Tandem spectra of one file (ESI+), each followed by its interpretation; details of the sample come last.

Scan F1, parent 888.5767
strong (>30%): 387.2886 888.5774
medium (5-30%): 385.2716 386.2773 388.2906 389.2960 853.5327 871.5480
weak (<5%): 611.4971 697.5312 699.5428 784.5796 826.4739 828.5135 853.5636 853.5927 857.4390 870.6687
C50H83NO10P+; most likely C50H79O10P as [M+NH4]+. No structure assigned. Class: Glycerophospholipids. Confidence 0.93. Eluted at 300 s.
Peaks: 888.5774 = C50H83NO10P+ (precursor); 871.5480 = C50H80O10P+; 853.5327 = C50H78O9P+; 387.2886 = C25H39O3+

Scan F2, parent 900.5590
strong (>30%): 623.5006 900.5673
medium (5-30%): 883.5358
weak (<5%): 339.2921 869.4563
C47H83NO13P+; most likely C47H79O13P as [M+NH4]+. No structure assigned. Class: Glycerophospholipids. Confidence 0.97. Eluted at 305 s.
Peaks: 900.5673 = C47H83NO13P+ (precursor); 883.5358 = C47H80O13P+

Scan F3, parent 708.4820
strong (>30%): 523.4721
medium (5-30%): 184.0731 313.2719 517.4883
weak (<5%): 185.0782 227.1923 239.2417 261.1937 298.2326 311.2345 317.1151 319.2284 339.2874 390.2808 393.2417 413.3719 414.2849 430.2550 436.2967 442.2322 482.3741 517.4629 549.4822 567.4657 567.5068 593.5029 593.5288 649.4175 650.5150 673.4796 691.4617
Level 3: PS 30:0 | C36H70NO10P | [M+H]+. Eluted at 306 s.
Peaks: 523.4721 = C33H63O4+; 313.2719 = C19H37O3+

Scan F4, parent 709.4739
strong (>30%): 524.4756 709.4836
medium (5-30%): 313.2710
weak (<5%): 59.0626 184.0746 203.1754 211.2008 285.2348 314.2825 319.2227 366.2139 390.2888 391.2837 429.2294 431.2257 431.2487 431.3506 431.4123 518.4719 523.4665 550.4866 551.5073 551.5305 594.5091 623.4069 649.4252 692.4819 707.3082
Not annotated. Eluted at 306 s.

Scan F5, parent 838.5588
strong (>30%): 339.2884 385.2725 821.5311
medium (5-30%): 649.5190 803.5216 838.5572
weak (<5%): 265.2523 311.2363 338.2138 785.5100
Best ion formula, uncertain: C46H81NO10P+. Eluted at 309 s.
Peaks: 838.5572 = C46H81NO10P+ (precursor); 821.5311 = C46H78O10P+; 803.5216 = C46H76O9P+; 339.2884 = C21H39O3+

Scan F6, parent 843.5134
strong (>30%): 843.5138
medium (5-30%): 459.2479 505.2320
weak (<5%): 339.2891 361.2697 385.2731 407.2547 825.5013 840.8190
C46H77NaO10P+; most likely C46H77O10P as [M+Na]+. No structure assigned. Class: Glycerophospholipids. Confidence 0.98. Eluted at 310 s.
Peaks: 843.5138 = C46H77NaO10P+ (precursor); 339.2891 = C21H39O3+

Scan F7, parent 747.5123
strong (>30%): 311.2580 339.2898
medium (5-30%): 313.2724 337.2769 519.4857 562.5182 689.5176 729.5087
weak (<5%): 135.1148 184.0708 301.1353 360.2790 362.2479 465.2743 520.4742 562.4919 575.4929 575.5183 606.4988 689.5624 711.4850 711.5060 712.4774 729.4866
C40H76O10P+; most likely C40H75O10P as [M+H]+. No structure assigned. Class: Glycerophospholipids. Confidence 0.96. Eluted at 311 s.
Peaks: 729.5087 = C40H74O9P+; 339.2898 = C21H39O3+; 313.2724 = C19H37O3+; 311.2580 = C19H35O3+

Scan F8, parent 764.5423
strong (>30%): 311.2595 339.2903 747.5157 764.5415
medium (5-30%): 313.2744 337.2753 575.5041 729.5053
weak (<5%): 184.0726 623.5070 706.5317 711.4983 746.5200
Best ion formula, uncertain: C40H79NO10P+. Eluted at 311 s.
Peaks: 764.5415 = C40H79NO10P+ (precursor); 747.5157 = C40H76O10P+; 729.5053 = C40H74O9P+; 575.5041 = C37H67O4+; 339.2903 = C21H39O3+; 337.2753 = C21H37O3+; 313.2744 = C19H37O3+; 311.2595 = C19H35O3+

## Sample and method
Organism or sample type: Mus musculus
Sample: treatment: palmitate + oleate; material: macrophages; method: QTOF positive mode; genotype: wild type
Data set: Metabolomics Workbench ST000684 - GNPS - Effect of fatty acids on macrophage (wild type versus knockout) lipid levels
